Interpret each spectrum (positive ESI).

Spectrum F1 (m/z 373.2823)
86.097=19 [C5H12N+] / 128.108=25 [C7H14NO+] / 145.134=31 [C7H17N2O+] / 169.134=4 / 187.145=100 [C9H19N2O2+ loss of C9H18N2O2]
Annotation: Ion formula C18H37N4O4+; adduct and structure open. Likely class: Carboxylic acids and derivatives. (p = 1.00). tR 1.5 min.

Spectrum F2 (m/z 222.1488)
85.077=4 / 91.055=9 [C7H7+ loss of C6H13NO2] / 120.045=14 [C7H6NO+ loss of C6H14O] / 121.040=4 / 136.062=6 / 137.067=5 / 162.128=42 [C11H16N+ loss of C2H4O2] / 163.124=5 / 164.108=32 [C10H14NO+ loss of C3H6O] / 204.139=100 [C13H18NO+ loss of H2O] / 205.098=7 / 222.150=38 [C13H20NO2+ (precursor)]
Annotation: Ion formula C13H20NO2+; adduct and structure open. (p = 1.00). tR 1.6 min.

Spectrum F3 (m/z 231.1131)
86.097=8 / 103.055=6 [C8H7+ loss of C5H8N2O2] / 130.066=6 [C9H8N+ loss of C4H7NO2] / 131.050=20 [C9H7O+ loss of C4H8N2O] / 158.061=22 [C10H8NO+ loss of C3H7NO] / 176.071=100 [C10H10NO2+ loss of C3H5N] / 188.071=15 [C11H10NO2+ loss of C2H5N] / 213.103=6 [C13H13N2O+ loss of H2O] / 214.087=11 [C13H12NO2+ loss of NH3] / 231.112=23 [C13H15N2O2+ (precursor)]
Annotation: Ion formula probably C13H15N2O2+. (p = 0.55). tR 1.6 min.

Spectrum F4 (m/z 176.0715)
128.050=6 [C9H6N+ loss of CH4O2] / 130.066=15 [C9H8N+ loss of CH2O2] / 146.061=100 [C9H8NO+ loss of CH2O] / 158.061=11 [C10H8NO+ loss of H2O] / 176.071=21 [C10H10NO2+ (precursor)]
Annotation: Ion formula C10H10NO2+; adduct and structure open. (p = 0.98). tR 1.6 min.

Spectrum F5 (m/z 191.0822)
132.045=17 [C8H6NO+ loss of C2H5NO] / 146.060=100 [C9H8NO+ loss of CH3NO] / 173.072=8 [C10H9N2O+ loss of H2O] / 174.055=13 [C10H8NO2+ loss of NH3] / 191.081=4 [C10H11N2O2+ (precursor)]
Annotation: Ion formula C10H11N2O2+; adduct and structure open. (p = 1.00). tR 1.6 min.
Ranked candidates for C10H10N2O2 [M+H]+: 2-(2-hydroxy-3H-indol-3-yl)acetamide, NC(=O)CC1C(O)=Nc2ccccc21: 0.18; 2-hydroxy-3,4-dihydroquinoline-4-carboxamide, NC(=O)C1CC(O)=Nc2ccccc21: 0.05; something else: 0.77

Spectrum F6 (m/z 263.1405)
139.087=4 [C7H11N2O+ loss of C7H8O2] / 146.061=3 [C9H8NO+ loss of C5H11NO2] / 155.119=3 [C8H15N2O+ loss of C6H4O2] / 164.119=2 / 165.103=3 [C9H13N2O+ loss of C5H6O2] / 167.119=2 [C9H15N2O+ loss of C5H4O2] / 183.113=4 [C9H15N2O2+ loss of C5H4O] / 185.072=3 [C11H9N2O+ loss of C3H10O2] / 186.056=2 [C11H8NO2+ loss of C3H11NO] / 199.124=5 [C13H15N2+ loss of CH2O2 + H2O] / 203.082=2 [C11H11N2O2+ loss of C3H8O] / 215.086=3 / 217.057=3 / 217.134=2 / 227.083=3 / 245.093=2 / 245.129=47 [C14H17N2O2+ loss of H2O] / 263.140=100 [C14H19N2O3+ (precursor)]
Annotation: Ion formula probably C14H19N2O3+. (p = 0.79). tR 1.7 min.

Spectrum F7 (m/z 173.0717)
118.066=24 [C8H8N+ loss of C2HNO] / 130.066=55 [C9H8N+ loss of HNCO] / 131.061=12 [C8H7N2+ loss of C2H2O] / 145.077=100 [C9H9N2+ loss of CO] / 146.060=21 [C9H8NO+ loss of HCN] / 156.045=8 [C10H6NO+ loss of NH3] / 173.072=57 [C10H9N2O+ (precursor)]
Annotation: Ion formula C10H9N2O+; adduct and structure open. (p = 1.00). tR 1.7 min.

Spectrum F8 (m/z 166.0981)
120.081=12 / 121.077=76 [C7H9N2+ loss of CH3NO] / 122.085=8 [C7H10N2+•] / 123.092=49 [C7H11N2+ loss of HNCO] / 139.087=24 [C7H11N2O+ loss of HCN] / 149.072=14 [C8H9N2O+ loss of NH3] / 166.098=100 [C8H12N3O+ (precursor)]
Annotation: Ion C8H12N3O+, likely [M+H]+ of C8H11N3O; structure open. (p = 0.90). tR 1.7 min.

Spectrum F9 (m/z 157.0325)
94.042=19 [C6H6O+•] / 125.006=2 / 140.029=57 [C7H8OS+•] / 142.009=27 [C6H6O2S+•] / 157.032=100 [C7H9O2S+ (precursor)]
Annotation: Ion C7H9O2S+, likely [M+H]+ of C7H8O2S; structure open. (p = 0.96). tR 1.7 min.
Ranked candidates for C7H8O2S [M+H]+: 4-(methylsulfinyl)phenol, CS(=O)c1ccc(O)cc1: 0.43; 3-methylsulfinylphenol, CS(=O)c1cccc(O)c1: 0.04; something else: 0.53

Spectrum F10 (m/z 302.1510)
85.077=2 [C4H9N2+] / 128.071=7 [C6H10NO2+ loss of C10H10N2O] / 130.066=4 [C9H8N+ loss of C7H12N2O3] / 147.092=12 [C9H11N2+ loss of C7H9NO3] / 158.061=2 [C10H8NO+ loss of C6H12N2O2] / 175.087=29 [C10H11N2O+ loss of C6H9NO2] / 185.108=31 [C12H13N2+ loss of C4H7NO3] / 189.103=2 [C11H13N2O+ loss of C5H7NO2] / 218.082=3 [C12H12NO3+ loss of C4H8N2] / 225.103=3 [C14H13N2O+ loss of C2H7NO2] / 242.129=10 [C14H16N3O+ loss of C2H4O2] / 243.137=2 / 257.129=3 [C15H17N2O2+ loss of CH3NO] / 270.124=1 [C15H16N3O2+ loss of CH4O] / 285.124=1 / 302.151=100 [C16H20N3O3+ (precursor)]
Annotation: Ion C16H20N3O3+, likely [M+H]+ of C16H19N3O3; structure open. Likely class: Carboxylic acids and derivatives. (p = 0.75). tR 1.7 min.

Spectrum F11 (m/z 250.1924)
94.066=10 [C6H8N+ loss of C8H16N2O] / 112.076=100 [C6H10NO+ loss of C8H14N2] / 114.092=3 / 120.081=74 [C8H10N+ loss of C6H14N2O] / 169.134=7 [C9H17N2O+ loss of C5H7N] / 250.192=65 [C14H24N3O+ (precursor)]
Annotation: Ion formula C14H24N3O+; adduct and structure open. (p = 0.96). tR 1.7 min.

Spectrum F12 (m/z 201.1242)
85.041=5 [C3H5N2O+ loss of C6H12O2] / 86.061=3 / 86.097=100 [C5H12N+ loss of C4H5NO3] / 87.056=13 [C3H7N2O+ loss of C6H10O2] / 100.076=3 / 105.067=5 [C3H9N2O2+ loss of C6H8O] / 114.092=8 [C6H12NO+ loss of C3H5NO2] / 126.092=3 / 127.051=4 [C5H7N2O2+ loss of C4H10O] / 128.108=28 [C7H14NO+ loss of C2H3NO2] / 138.092=3 / 141.103=6 [C7H13N2O+ loss of C2H4O2] / 153.103=5 [C8H13N2O+ loss of CH4O2] / 155.118=7 [C8H15N2O+ loss of CH2O2] / 156.102=9 [C8H14NO2+ loss of CH3NO] / 173.129=76 [C8H17N2O2+ loss of CO] / 183.113=14 [C9H15N2O2+ loss of H2O] / 201.124=72 [C9H17N2O3+ (precursor)]
Annotation: Ion formula C9H17N2O3+; adduct and structure open. Likely class: Carboxylic acids and derivatives. (p = 1.00). tR 1.7 min.

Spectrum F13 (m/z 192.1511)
84.082=15 [C5H10N+ loss of C6H8N2] / 105.071=2 / 109.077=17 [C6H9N2+ loss of C5H9N] / 123.092=7 [C7H11N2+ loss of C4H7N] / 130.066=4 / 132.081=16 [C9H10N+ loss of C2H8N2] / 134.097=3 [C9H12N+ loss of C2H6N2] / 146.061=1 / 146.084=2 / 147.064=5 / 147.092=6 [C9H11N2+ loss of C2H7N] / 149.108=2 [C9H13N2+ loss of C2H5N] / 157.077=12 / 163.123=4 [C10H15N2+ loss of CH3N] / 174.103=32 / 175.090=2 / 175.124=47 [C11H15N2+ loss of NH3] / 192.151=100 [C11H18N3+ (precursor)]
Annotation: Ion C11H18N3+, likely [M+H]+ of C11H17N3; structure open. (p = 0.91). tR 1.7 min.

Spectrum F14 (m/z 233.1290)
79.055=3 [C6H7+ loss of C7H10N2O2] / 82.066=4 [C5H8N+ loss of C8H9NO2] / 84.082=2 / 99.056=4 [C4H7N2O+ loss of C9H10O] / 99.092=69 [C5H11N2+ loss of C8H6O2] / 107.050=5 [C7H7O+ loss of C6H10N2O] / 135.045=3 [C8H7O2+ loss of C5H10N2] / 187.124=40 [C12H15N2+ loss of CH2O2] / 201.101=2 / 215.118=56 [C13H15N2O+ loss of H2O] / 233.129=100 [C13H17N2O2+ (precursor)]
Annotation: Ion C13H17N2O2+, likely [M+H]+ of C13H16N2O2; structure open. (p = 0.84). tR 1.7 min.

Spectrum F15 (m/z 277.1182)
97.077=8 [C5H9N2+ loss of C9H8O4] / 98.061=4 / 107.050=29 [C7H7O+ loss of C7H10N2O3] / 115.087=7 [C5H11N2O+ loss of C9H6O3] / 125.072=71 [C6H9N2O+ loss of C8H8O3] / 134.061=13 [C8H8NO+ loss of C6H9NO3] / 137.072=6 [C7H9N2O+ loss of C7H8O3] / 152.071=4 [C8H10NO2+ loss of C6H7NO2] / 162.056=22 [C9H8NO2+ loss of C5H9NO2] / 200.091=13 / 204.103=4 / 231.114=75 [C13H15N2O2+ loss of CH2O2] / 232.098=15 [C13H14NO3+ loss of CH3NO] / 236.080=6 / 259.109=100 [C14H15N2O3+ loss of H2O] / 260.113=10 / 277.114=11
Annotation: Precursor ion composition C14H17N2O4+; no structure assigned. tR 1.7 min.

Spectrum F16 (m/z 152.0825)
80.050=8 [C5H6N+ loss of C2H4N2O] / 96.081=1 / 106.066=5 / 107.050=15 / 107.061=43 [C6H7N2+ loss of CH3NO] / 109.077=15 [C6H9N2+ loss of HNCO] / 110.061=1 / 125.071=29 [C6H9N2O+ loss of HCN] / 134.061=9 / 135.056=31 [C7H7N2O+ loss of NH3] / 152.082=100 [C7H10N3O+ (precursor)]
Annotation: Ion formula C7H10N3O+; adduct and structure open. (p = 0.97). tR 1.8 min.

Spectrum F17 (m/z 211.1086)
84.082=4 / 85.040=52 [C3H5N2O+ loss of C7H10O2] / 86.097=11 [C5H12N+ loss of C5H3NO3] / 113.035=66 [C4H5N2O2+ loss of C6H10O] / 113.108=48 [C6H13N2+ loss of C4H2O3] / 141.103=100 [C7H13N2O+ loss of C3H2O2] / 153.103=8 [C8H13N2O+ loss of C2H2O2] / 169.098=85 [C8H13N2O2+ loss of C2H2O] / 175.087=4 / 179.118=10 / 193.098=6 [C10H13N2O2+ loss of H2O] / 211.109=45 [C10H15N2O3+ (precursor)]
Annotation: Ion formula C10H15N2O3+; adduct and structure open. Likely class: Carboxylic acids and derivatives. (p = 0.94). tR 1.8 min.

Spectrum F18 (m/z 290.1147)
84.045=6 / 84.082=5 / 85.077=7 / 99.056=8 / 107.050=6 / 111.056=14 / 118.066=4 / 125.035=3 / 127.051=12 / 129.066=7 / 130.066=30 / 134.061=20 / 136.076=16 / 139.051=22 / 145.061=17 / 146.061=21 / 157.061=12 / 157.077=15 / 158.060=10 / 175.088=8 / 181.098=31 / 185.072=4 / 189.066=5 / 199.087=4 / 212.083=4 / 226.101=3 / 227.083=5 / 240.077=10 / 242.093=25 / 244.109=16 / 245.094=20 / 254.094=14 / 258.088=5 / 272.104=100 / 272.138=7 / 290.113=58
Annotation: Unknown. tR 1.8 min.

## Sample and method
Listed for the study as a whole: Epicoccum, Bacillus
Instrument: Q Exactive
Preparation in this study: Crude extracts of 1 L cultures grown for 1 week; analysed on a Q Exactive mass spectrometer.
Sample: time: 1 week; material: crude extract of culture
Study: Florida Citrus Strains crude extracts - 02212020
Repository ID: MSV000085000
